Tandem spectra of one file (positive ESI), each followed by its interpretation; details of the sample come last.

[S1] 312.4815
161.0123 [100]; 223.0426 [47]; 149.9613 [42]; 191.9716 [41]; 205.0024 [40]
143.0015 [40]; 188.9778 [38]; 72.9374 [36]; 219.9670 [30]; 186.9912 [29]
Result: No confident match or formula. Elutes at 5.2 min.

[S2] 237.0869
146.0600 [100] = C9H8NO+; 136.0757 [81] = C8H10NO+; 132.9872 [73]; 174.0550 [64] = C10H8NO2+; 192.0656 [60] = C10H10NO3+
94.0652 [41] = C6H8N+; 118.0652 [34] = C8H8N+; 150.0549 [24] = C8H8NO2+; 202.0499 [20] = C11H8NO3+; 103.0131 [15]
Result: [M+H]+ of Formylkynurenine (C11H12N2O4); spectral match. NC(CC(=O)c1ccccc1NC=O)C(=O)O. Elutes at 5.2 min.

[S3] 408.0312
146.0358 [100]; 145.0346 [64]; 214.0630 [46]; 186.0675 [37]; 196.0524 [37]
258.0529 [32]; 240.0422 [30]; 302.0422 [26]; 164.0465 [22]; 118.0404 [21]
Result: Formula C14H7F2N7O4S ([M+H]+), rings plus double bonds: 14. No structure assigned. Elutes at 5.2 min.

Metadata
Source: Solanum lycopersicum
Acquired on: Q Exactive
Preparation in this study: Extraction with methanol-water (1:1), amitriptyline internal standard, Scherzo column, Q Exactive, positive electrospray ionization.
Material: Seedling
Extract: methanol-water (1:1)
Method: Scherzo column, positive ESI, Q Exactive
Time: 3 days post planting
Project: Tomato Endophyte Positive Mode
Keywords: Tomato, Endophyte
MassIVE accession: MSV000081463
